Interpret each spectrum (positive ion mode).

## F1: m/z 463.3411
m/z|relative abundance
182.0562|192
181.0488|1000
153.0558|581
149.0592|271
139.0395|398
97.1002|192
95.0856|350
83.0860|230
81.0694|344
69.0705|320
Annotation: Composition C28H47O5+; not identified further. Estimated probability 0.96. Elutes at 1487 s.
Annotated peaks: 69.0705 = C5H9+; 81.0694 = C6H9+; 83.0860 = C6H11+; 95.0856 = C7H11+; 97.1002 = C7H13+; 139.0395 = C7H7O3+; 149.0592 = C9H9O2+; 181.0488 = C9H9O4+; 182.0562 = C9H10O4+•

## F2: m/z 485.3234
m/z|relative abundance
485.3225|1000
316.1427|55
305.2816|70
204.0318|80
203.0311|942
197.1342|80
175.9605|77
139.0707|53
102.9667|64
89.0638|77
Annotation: Composition C28H46NaO5+; not identified further. This ion alone may not settle the call. Estimated probability 0.97. Elutes at 1500 s.
Annotated peaks: 203.0311 = C9H8NaO4+; 485.3225 = C28H46NaO5+ (precursor)

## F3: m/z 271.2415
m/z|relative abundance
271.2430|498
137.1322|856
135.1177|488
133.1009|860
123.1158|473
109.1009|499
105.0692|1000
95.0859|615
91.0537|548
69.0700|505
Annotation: Composition C20H31+; not identified further. Estimated probability 1.00. Elutes at 1501 s.
Annotated peaks: 69.0700 = C5H9+; 91.0537 = C7H7+; 95.0859 = C7H11+; 105.0692 = C8H9+; 109.1009 = C8H13+; 123.1158 = C9H15+; 133.1009 = C10H13+; 137.1322 = C10H17+; 271.2430 = C20H31+ (precursor)

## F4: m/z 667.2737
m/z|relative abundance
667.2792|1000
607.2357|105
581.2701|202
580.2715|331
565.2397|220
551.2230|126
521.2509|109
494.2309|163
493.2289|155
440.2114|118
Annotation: Not annotated. Elutes at 1522 s.

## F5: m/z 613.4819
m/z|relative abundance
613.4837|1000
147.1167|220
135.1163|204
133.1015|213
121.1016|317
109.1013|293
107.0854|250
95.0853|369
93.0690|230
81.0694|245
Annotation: Likely formula C39H64O5 ([M+H]+, ion C39H65O5+). Class: Glycerolipids. Estimated probability 0.94. Elutes at 1468 s.
Annotated peaks: 81.0694 = C6H9+; 93.0690 = C7H9+; 95.0853 = C7H11+; 107.0854 = C8H11+; 109.1013 = C8H13+; 121.1016 = C9H13+; 133.1015 = C10H13+; 135.1163 = C10H15+; 147.1167 = C11H15+; 613.4837 = C39H65O5+ (precursor)

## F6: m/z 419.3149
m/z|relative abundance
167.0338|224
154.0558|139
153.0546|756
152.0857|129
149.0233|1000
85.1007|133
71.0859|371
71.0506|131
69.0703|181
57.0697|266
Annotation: Composition C26H43O4+; not identified further. Class: Benzene and substituted derivatives. Estimated probability 0.99. Elutes at 1517 s.
Possible structures for C26H42O4 [M+H]+ (probability): 0.10 Diisononyl phthalate, CC(C)CCCCCCOC(=O)c1ccccc1C(=O)OCCCCCCC(C)C; 0.08 bis(4,6-dimethylheptyl) benzene-1,2-dicarboxylate, CC(C)CC(C)CCCOC(=O)c1ccccc1C(=O)OCCCC(C)CC(C)C; 0.08 bis(3,4,5-trimethylhexyl) benzene-1,2-dicarboxylate, CC(C)C(C)C(C)CCOC(=O)c1ccccc1C(=O)OCCC(C)C(C)C(C)C; 0.05 CCCCC(C)CCCOC(=O)c1ccccc1C(=O)OCCCCCCC(C)C; 0.04 bis(5-ethylheptyl) benzene-1,2-dicarboxylate, CCC(CC)CCCCOC(=O)c1ccccc1C(=O)OCCCCC(CC)CC; 0.65 something else
Annotated peaks: 57.0697 = C4H9+; 69.0703 = C5H9+; 71.0859 = C5H11+; 85.1007 = C6H13+; 149.0233 = C8H5O3+; 153.0546 = C8H9O3+; 167.0338 = C8H7O4+

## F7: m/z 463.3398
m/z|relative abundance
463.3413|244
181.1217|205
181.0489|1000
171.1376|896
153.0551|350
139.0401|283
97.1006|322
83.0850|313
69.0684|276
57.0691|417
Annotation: Composition C28H47O5+; not identified further. Estimated probability 0.98. Elutes at 1467 s.
Annotated peaks: 57.0691 = C4H9+; 83.0850 = C6H11+; 97.1006 = C7H13+; 153.0551 = C8H9O3+; 171.1376 = C10H19O2+; 181.0489 = C9H9O4+; 181.1217 = C11H17O2+; 463.3413 = C28H47O5+ (precursor)

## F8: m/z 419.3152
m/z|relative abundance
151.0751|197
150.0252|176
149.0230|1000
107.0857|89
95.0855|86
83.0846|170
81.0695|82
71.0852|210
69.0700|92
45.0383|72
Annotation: Composition C26H43O4+; not identified further. Class: Benzene and substituted derivatives. Estimated probability 0.93. Elutes at 1489 s.
Possible structures for C26H42O4 [M+H]+ (probability): 0.07 Diisononyl phthalate, CC(C)CCCCCCOC(=O)c1ccccc1C(=O)OCCCCCCC(C)C; 0.05 bis(4,6-dimethylheptyl) benzene-1,2-dicarboxylate, CC(C)CC(C)CCCOC(=O)c1ccccc1C(=O)OCCCC(C)CC(C)C; 0.03 2-(15-methylheptadecoxycarbonyl)benzoic acid, CCC(C)CCCCCCCCCCCCCCOC(=O)c1ccccc1C(=O)O; 0.03 Octyl decyl phthalate, CCCCCCCCCCOC(=O)c1ccccc1C(=O)OCCCCCCCC; 0.82 something else
Annotated peaks: 69.0700 = C5H9+; 71.0852 = C5H11+; 81.0695 = C6H9+; 83.0846 = C6H11+; 95.0855 = C7H11+; 107.0857 = C8H11+; 149.0230 = C8H5O3+; 151.0751 = C9H11O2+

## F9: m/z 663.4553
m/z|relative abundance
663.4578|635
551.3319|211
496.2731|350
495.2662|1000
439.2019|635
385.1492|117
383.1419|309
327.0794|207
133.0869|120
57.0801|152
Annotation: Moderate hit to Tris(2,4-di-tert-butylphenyl)phosphate, CC(C)(C)c1ccc(OP(=O)(Oc2ccc(C(C)(C)C)cc2C(C)(C)C)Oc2ccc(C(C)(C)C)cc2C(C)(C)C)c(C(C)(C)C)c1; C42H63O4P as [M+H]+. The formula is firmer than the structure. Class: Organic phosphoric acids and derivatives. Elutes at 1505 s.
Annotated peaks: 383.1419 = C22H24O4P+; 439.2019 = C26H32O4P+; 495.2662 = C30H40O4P+; 496.2731 = C30H41O4P+•; 663.4578 = C42H64O4P+ (precursor)

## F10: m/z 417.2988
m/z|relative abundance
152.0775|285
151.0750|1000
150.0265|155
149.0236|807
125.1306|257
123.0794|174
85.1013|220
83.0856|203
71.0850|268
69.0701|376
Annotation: Composition C26H41O4+; not identified further. Estimated probability 0.91. Elutes at 1506 s.
Possible structures for C26H40O4 [M+H]+ (probability): 0.15 2-[(Z)-octadec-9-enoxy]carbonylbenzoic acid, CCCCCCCCC=CCCCCCCCCOC(=O)c1ccccc1C(=O)O; 0.03 2-[(E)-octadec-7-enoxy]carbonylbenzoic acid, CCCCCCCCCCC=CCCCCCCOC(=O)c1ccccc1C(=O)O; 0.03 2-[(E)-octadec-8-enoxy]carbonylbenzoic acid, CCCCCCCCCC=CCCCCCCCOC(=O)c1ccccc1C(=O)O; 0.79 something else
Annotated peaks: 69.0701 = C5H9+; 71.0850 = C5H11+; 83.0856 = C6H11+; 85.1013 = C6H13+; 123.0794 = C8H11O+; 149.0236 = C8H5O3+; 151.0750 = C9H11O2+

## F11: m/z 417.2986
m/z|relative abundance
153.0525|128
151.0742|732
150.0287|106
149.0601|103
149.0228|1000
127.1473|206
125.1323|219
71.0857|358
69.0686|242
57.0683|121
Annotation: Composition C26H41O4+; not identified further. Class: Benzene and substituted derivatives. Estimated probability 0.97. Elutes at 1503 s.
Annotated peaks: 71.0857 = C5H11+; 125.1323 = C9H17+; 127.1473 = C9H19+; 149.0228 = C8H5O3+; 149.0601 = C9H9O2+; 151.0742 = C9H11O2+

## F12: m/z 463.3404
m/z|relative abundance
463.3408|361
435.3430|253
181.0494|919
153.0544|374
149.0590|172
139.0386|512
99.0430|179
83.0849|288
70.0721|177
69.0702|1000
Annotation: Composition C28H47O5+; not identified further. Estimated probability 0.98. Elutes at 1486 s.
Annotated peaks: 69.0702 = C5H9+; 83.0849 = C6H11+; 99.0430 = C5H7O2+; 139.0386 = C7H7O3+; 149.0590 = C9H9O2+; 153.0544 = C8H9O3+; 181.0494 = C9H9O4+; 463.3408 = C28H47O5+ (precursor)

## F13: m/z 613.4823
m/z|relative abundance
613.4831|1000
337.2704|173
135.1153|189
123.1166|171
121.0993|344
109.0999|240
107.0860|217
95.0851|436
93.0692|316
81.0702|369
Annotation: Likely formula C39H64O5 ([M+H]+, ion C39H65O5+). Class: Glycerolipids. Estimated probability 0.93. Elutes at 1495 s.
Annotated peaks: 81.0702 = C6H9+; 93.0692 = C7H9+; 95.0851 = C7H11+; 107.0860 = C8H11+; 123.1166 = C9H15+; 613.4831 = C39H65O5+ (precursor)

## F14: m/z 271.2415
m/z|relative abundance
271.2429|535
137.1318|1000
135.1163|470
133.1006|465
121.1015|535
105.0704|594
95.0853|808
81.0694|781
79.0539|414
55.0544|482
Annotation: Composition C20H31+; not identified further. Estimated probability 1.00. Elutes at 1502 s.
Annotated peaks: 55.0544 = C4H7+; 79.0539 = C6H7+; 81.0694 = C6H9+; 95.0853 = C7H11+; 105.0704 = C8H9+; 121.1015 = C9H13+; 133.1006 = C10H13+; 135.1163 = C10H15+; 137.1318 = C10H17+; 271.2429 = C20H31+ (precursor)

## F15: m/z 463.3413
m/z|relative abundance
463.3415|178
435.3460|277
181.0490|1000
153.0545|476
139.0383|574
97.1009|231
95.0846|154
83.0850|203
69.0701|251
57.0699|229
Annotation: Composition C28H47O5+; not identified further. Estimated probability 0.98. Elutes at 1500 s.
Annotated peaks: 57.0699 = C4H9+; 69.0701 = C5H9+; 83.0850 = C6H11+; 95.0846 = C7H11+; 97.1009 = C7H13+; 139.0383 = C7H7O3+; 153.0545 = C8H9O3+; 181.0490 = C9H9O4+; 435.3460 = C27H47O4+ (loss of CO); 463.3415 = C28H47O5+ (precursor)

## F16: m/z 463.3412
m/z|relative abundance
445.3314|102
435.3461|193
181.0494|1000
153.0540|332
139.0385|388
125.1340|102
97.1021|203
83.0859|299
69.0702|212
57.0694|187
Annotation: Composition C28H47O5+; not identified further. Estimated probability 0.98. Elutes at 1499 s.
Annotated peaks: 57.0694 = C4H9+; 69.0702 = C5H9+; 83.0859 = C6H11+; 139.0385 = C7H7O3+; 153.0540 = C8H9O3+; 181.0494 = C9H9O4+; 435.3461 = C27H47O4+ (loss of CO); 445.3314 = C28H45O4+ (loss of H2O)

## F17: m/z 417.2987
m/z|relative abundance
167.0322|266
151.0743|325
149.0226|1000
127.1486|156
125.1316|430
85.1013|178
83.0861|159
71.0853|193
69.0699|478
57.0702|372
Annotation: Composition C26H41O4+; not identified further. Estimated probability 0.92. Elutes at 1485 s.
Possible structures for C26H40O4 [M+H]+ (probability): 0.17 1-O-decyl 2-O-(2-ethylcyclohexyl) benzene-1,2-dicarboxylate, CCCCCCCCCCOC(=O)c1ccccc1C(=O)OC1CCCCC1CC; 0.05 2-[(E)-octadec-7-enoxy]carbonylbenzoic acid, CCCCCCCCCCC=CCCCCCCOC(=O)c1ccccc1C(=O)O; 0.78 something else
Annotated peaks: 57.0702 = C4H9+; 69.0699 = C5H9+; 71.0853 = C5H11+; 83.0861 = C6H11+; 85.1013 = C6H13+; 125.1316 = C9H17+; 127.1486 = C9H19+; 149.0226 = C8H5O3+; 151.0743 = C9H11O2+

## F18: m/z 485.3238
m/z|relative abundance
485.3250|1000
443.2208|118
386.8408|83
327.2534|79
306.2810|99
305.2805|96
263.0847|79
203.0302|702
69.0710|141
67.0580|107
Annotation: Composition C28H46NaO5+; not identified further. This ion alone may not settle the call. Estimated probability 0.97. Elutes at 1499 s.
Annotated peaks: 203.0302 = C9H8NaO4+; 305.2805 = C19H38NaO+; 327.2534 = C19H35O4+; 485.3250 = C28H46NaO5+ (precursor)

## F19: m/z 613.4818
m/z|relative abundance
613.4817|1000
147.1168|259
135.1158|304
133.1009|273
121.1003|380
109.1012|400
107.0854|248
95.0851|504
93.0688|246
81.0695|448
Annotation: Likely formula C39H64O5 ([M+H]+, ion C39H65O5+). Class: Glycerolipids. Estimated probability 0.95. Elutes at 1468 s.
Annotated peaks: 81.0695 = C6H9+; 93.0688 = C7H9+; 95.0851 = C7H11+; 107.0854 = C8H11+; 109.1012 = C8H13+; 121.1003 = C9H13+; 133.1009 = C10H13+; 135.1158 = C10H15+; 147.1168 = C11H15+; 613.4817 = C39H65O5+ (precursor)

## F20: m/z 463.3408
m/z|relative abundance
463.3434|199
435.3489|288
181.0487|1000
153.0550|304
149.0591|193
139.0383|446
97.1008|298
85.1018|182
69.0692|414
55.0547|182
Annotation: Composition C28H47O5+; not identified further. Estimated probability 0.98. Elutes at 1487 s.
Annotated peaks: 55.0547 = C4H7+; 69.0692 = C5H9+; 85.1018 = C6H13+; 97.1008 = C7H13+; 139.0383 = C7H7O3+; 149.0591 = C9H9O2+; 153.0550 = C8H9O3+; 181.0487 = C9H9O4+; 463.3434 = C28H47O5+ (precursor)

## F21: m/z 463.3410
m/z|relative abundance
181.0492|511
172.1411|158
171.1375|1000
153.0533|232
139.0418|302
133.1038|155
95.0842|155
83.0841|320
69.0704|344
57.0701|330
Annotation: Composition C28H47O5+; not identified further. Estimated probability 0.92. Elutes at 1467 s.
Possible structures for C28H46O5 [M+H]+ (probability): 0.14 COC1=C(OC)C(=O)C(CC=C(C)CCCC(C)CCCC(C)CCCC(C)C)=C(O)C1=O; 0.86 something else
Annotated peaks: 57.0701 = C4H9+; 69.0704 = C5H9+; 171.1375 = C10H19O2+; 181.0492 = C9H9O4+

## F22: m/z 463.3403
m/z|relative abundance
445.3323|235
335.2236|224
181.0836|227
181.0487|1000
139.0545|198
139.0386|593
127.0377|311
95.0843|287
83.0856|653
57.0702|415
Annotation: Composition C28H47O5+; not identified further. Estimated probability 0.98. Elutes at 1509 s.
Possible structures for C28H46O5 [M+H]+ (probability): 0.20 COC1=C(OC)C(=O)C(CC=C(C)CCCC(C)CCCC(C)CCCC(C)C)=C(O)C1=O; 0.03 CCCC(O)CCCCCCCCCCCCCCCOc1c(O)ccc2c1CCC(=O)O2 (in silico); 0.77 something else
Annotated peaks: 57.0702 = C4H9+; 83.0856 = C6H11+; 127.0377 = C6H7O3+; 139.0386 = C7H7O3+; 139.0545 = C11H7+; 181.0487 = C9H9O4+; 445.3323 = C28H45O4+ (loss of H2O)

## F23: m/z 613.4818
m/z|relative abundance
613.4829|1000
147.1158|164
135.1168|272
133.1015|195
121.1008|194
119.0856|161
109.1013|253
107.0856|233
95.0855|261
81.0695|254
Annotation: Likely formula C39H64O5 ([M+H]+, ion C39H65O5+). Class: Glycerolipids. Estimated probability 0.96. Elutes at 1467 s.
Annotated peaks: 81.0695 = C6H9+; 95.0855 = C7H11+; 107.0856 = C8H11+; 109.1013 = C8H13+; 119.0856 = C9H11+; 121.1008 = C9H13+; 133.1015 = C10H13+; 135.1168 = C10H15+; 147.1158 = C11H15+; 613.4829 = C39H65O5+ (precursor)

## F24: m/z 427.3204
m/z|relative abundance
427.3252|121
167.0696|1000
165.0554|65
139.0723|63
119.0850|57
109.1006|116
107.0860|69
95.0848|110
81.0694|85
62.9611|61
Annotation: Composition C28H43O3+; not identified further. Class: Prenol lipids. Estimated probability 0.96. Elutes at 1491 s.
Possible structures for C28H42O3 [M+H]+ (probability): 0.14 CC(C)=CCCC(C)=CCCC(C)=CCCC1(C)CCc2c(C)c(C)c(O)c(O)c2O1; 0.05 CC(C)=CCCC(C)=CCCC(C)=CCCC1(C)CCc2cc(OO)c(C)c(C)c2O1; 0.04 CC(C)=CCCC(C)=CCCC(C)=CCCC1(C)CCc2c(C)c(OO)cc(C)c2O1; 0.77 something else
Annotated peaks: 81.0694 = C6H9+; 95.0848 = C7H11+; 107.0860 = C8H11+; 109.1006 = C8H13+; 119.0850 = C9H11+; 167.0696 = C9H11O3+

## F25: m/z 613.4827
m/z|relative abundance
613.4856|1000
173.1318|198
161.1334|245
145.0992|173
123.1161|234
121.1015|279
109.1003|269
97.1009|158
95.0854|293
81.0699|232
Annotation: Tentative: DG 36:6 (C39H64O5, [M+H]+). Only the total of carbons and double bonds is known. Class: diacylglycerol. Elutes at 1497 s.
Annotated peaks: 81.0699 = C6H9+; 95.0854 = C7H11+; 97.1009 = C7H13+; 109.1003 = C8H13+; 121.1015 = C9H13+; 123.1161 = C9H15+; 173.1318 = C13H17+; 613.4856 = C39H65O5+ (precursor)

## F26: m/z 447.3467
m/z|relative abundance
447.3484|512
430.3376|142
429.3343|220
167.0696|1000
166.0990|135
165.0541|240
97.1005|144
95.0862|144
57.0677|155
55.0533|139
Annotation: Best ion formula, uncertain: C28H47O4+. Estimated probability 0.90. Elutes at 1526 s.
Annotated peaks: 55.0533 = C4H7+; 95.0862 = C7H11+; 97.1005 = C7H13+; 165.0541 = C9H9O3+; 166.0990 = C10H14O2+•; 167.0696 = C9H11O3+; 429.3343 = C28H45O3+ (loss of H2O); 447.3484 = C28H47O4+ (precursor)

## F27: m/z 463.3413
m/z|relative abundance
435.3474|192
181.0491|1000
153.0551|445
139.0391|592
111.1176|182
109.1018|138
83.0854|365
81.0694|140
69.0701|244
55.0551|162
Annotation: Composition C28H47O5+; not identified further. Estimated probability 0.98. Elutes at 1499 s.
Annotated peaks: 69.0701 = C5H9+; 81.0694 = C6H9+; 83.0854 = C6H11+; 109.1018 = C8H13+; 139.0391 = C7H7O3+; 153.0551 = C8H9O3+; 181.0491 = C9H9O4+; 435.3474 = C27H47O4+ (loss of CO)

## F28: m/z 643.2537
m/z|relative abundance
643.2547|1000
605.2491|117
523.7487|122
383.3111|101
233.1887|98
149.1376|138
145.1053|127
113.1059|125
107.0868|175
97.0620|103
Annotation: No annotation. Elutes at 1525 s.

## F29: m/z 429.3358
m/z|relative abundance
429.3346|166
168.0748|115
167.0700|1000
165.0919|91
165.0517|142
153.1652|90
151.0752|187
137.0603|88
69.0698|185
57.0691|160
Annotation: Composition C28H45O3+; not identified further. Estimated probability 0.93. Elutes at 1514 s.
Annotated peaks: 57.0691 = C4H9+; 69.0698 = C5H9+; 137.0603 = C8H9O2+; 151.0752 = C9H11O2+; 167.0700 = C9H11O3+; 429.3346 = C28H45O3+ (precursor)

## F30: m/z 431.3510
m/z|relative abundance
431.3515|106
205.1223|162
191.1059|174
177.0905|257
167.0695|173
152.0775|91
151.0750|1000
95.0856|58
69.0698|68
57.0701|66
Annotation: Composition C28H47O3+; not identified further. Class: Prenol lipids. Estimated probability 1.00. Elutes at 1466 s.
Annotated peaks: 57.0701 = C4H9+; 69.0698 = C5H9+; 95.0856 = C7H11+; 151.0750 = C9H11O2+; 167.0695 = C9H11O3+; 177.0905 = C11H13O2+; 191.1059 = C12H15O2+; 205.1223 = C13H17O2+; 431.3515 = C28H47O3+ (precursor)

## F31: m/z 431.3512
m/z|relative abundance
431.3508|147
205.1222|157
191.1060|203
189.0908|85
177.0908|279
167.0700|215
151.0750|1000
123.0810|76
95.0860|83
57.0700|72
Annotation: Composition C28H47O3+; not identified further. Class: Prenol lipids. Estimated probability 1.00. Elutes at 1467 s.
Annotated peaks: 57.0700 = C4H9+; 95.0860 = C7H11+; 123.0810 = C8H11O+; 151.0750 = C9H11O2+; 167.0700 = C9H11O3+; 177.0908 = C11H13O2+; 189.0908 = C12H13O2+; 191.1060 = C12H15O2+; 205.1222 = C13H17O2+; 431.3508 = C28H47O3+ (precursor)

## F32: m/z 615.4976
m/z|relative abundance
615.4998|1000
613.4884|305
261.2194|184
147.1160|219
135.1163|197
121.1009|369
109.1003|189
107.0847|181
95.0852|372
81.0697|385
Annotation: Likely formula C39H66O5 ([M+H]+, ion C39H67O5+). Class: Glycerolipids. Estimated probability 0.91. Elutes at 1493 s.
Annotated peaks: 81.0697 = C6H9+; 95.0852 = C7H11+; 107.0847 = C8H11+; 109.1003 = C8H13+; 121.1009 = C9H13+; 135.1163 = C10H15+; 147.1160 = C11H15+; 261.2194 = C18H29O+; 615.4998 = C39H67O5+ (precursor)

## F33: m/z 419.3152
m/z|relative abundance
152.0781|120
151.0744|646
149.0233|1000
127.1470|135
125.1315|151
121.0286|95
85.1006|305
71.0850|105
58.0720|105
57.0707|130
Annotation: Composition C26H43O4+; not identified further. Class: Benzene and substituted derivatives. Estimated probability 0.98. Elutes at 1498 s.
Possible structures for C26H42O4 [M+H]+ (probability): 0.07 Diisononyl phthalate, CC(C)CCCCCCOC(=O)c1ccccc1C(=O)OCCCCCCC(C)C; 0.05 Octyl decyl phthalate, CCCCCCCCCCOC(=O)c1ccccc1C(=O)OCCCCCCCC; 0.88 something else
Annotated peaks: 57.0707 = C4H9+; 71.0850 = C5H11+; 85.1006 = C6H13+; 121.0286 = C7H5O2+; 125.1315 = C9H17+; 127.1470 = C9H19+; 149.0233 = C8H5O3+; 151.0744 = C9H11O2+

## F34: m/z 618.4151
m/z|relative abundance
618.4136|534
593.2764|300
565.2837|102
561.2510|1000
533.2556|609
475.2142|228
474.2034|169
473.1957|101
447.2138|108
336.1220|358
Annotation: Unassigned. Elutes at 1524 s.

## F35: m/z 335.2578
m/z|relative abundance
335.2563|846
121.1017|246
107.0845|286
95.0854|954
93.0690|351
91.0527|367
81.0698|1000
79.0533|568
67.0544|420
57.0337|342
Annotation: Composition C21H35O3+; not identified further. Estimated probability 1.00. Elutes at 1465 s.
Annotated peaks: 57.0337 = C3H5O+; 67.0544 = C5H7+; 79.0533 = C6H7+; 81.0698 = C6H9+; 93.0690 = C7H9+; 95.0854 = C7H11+; 107.0845 = C8H11+; 121.1017 = C9H13+; 335.2563 = C21H35O3+ (precursor)

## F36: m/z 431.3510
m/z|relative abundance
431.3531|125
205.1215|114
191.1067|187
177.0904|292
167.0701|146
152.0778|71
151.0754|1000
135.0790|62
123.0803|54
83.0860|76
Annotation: Composition C28H47O3+; not identified further. Class: Prenol lipids. Estimated probability 1.00. Elutes at 1466 s.
Annotated peaks: 83.0860 = C6H11+; 123.0803 = C8H11O+; 151.0754 = C9H11O2+; 167.0701 = C9H11O3+; 177.0904 = C11H13O2+; 191.1067 = C12H15O2+; 205.1215 = C13H17O2+; 431.3531 = C28H47O3+ (precursor)

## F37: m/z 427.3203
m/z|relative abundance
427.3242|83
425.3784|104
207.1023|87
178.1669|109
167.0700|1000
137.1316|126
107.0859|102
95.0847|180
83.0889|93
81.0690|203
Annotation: Composition C28H43O3+; not identified further. Class: Prenol lipids. Estimated probability 0.95. Elutes at 1492 s.
Possible structures for C28H42O3 [M+H]+ (probability): 0.10 CC(C)=CCCC(C)=CCCC(C)=CCCC1(C)CCc2c(C)c(C)c(O)c(O)c2O1; 0.08 CC(C)=CCCC(C)=CCCC(C)=CCCC1(C)CCc2c(C)c(OO)cc(C)c2O1; 0.05 CC(C)=CCCC(C)=CCCC(C)=CCCC1(C)CCc2cc(OO)c(C)c(C)c2O1; 0.77 something else
Annotated peaks: 81.0690 = C6H9+; 95.0847 = C7H11+; 107.0859 = C8H11+; 137.1316 = C10H17+; 167.0700 = C9H11O3+; 207.1023 = C12H15O3+; 427.3242 = C28H43O3+ (precursor)

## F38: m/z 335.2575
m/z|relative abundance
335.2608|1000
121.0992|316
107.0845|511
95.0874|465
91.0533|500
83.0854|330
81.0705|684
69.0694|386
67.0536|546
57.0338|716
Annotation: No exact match. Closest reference: FA 20:3 ([M+H]+ 307.2632), shifted by +27.9949 (+CO). 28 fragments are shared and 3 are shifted. That gives C21H34O3 ([M+H]+). The formula is firmer than the structure. Elutes at 1465 s.
Annotated peaks: 67.0536 = C5H7+; 69.0694 = C5H9+; 81.0705 = C6H9+; 83.0854 = C6H11+; 91.0533 = C7H7+; 107.0845 = C8H11+; 335.2608 = C21H35O3+ (precursor)

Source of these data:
Source: Nepenthes x ventrata
Mass spectrometer: Bruker Daltonics maXis series
Study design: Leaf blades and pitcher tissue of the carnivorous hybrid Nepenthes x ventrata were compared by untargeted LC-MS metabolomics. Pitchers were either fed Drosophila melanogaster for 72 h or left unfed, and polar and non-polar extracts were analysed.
Sample: material: leaf blade; treatment: fed Drosophila melanogaster; method: concentrated injection, positive mode; time: 72 h; extract: polar (methanol buffer)
Project: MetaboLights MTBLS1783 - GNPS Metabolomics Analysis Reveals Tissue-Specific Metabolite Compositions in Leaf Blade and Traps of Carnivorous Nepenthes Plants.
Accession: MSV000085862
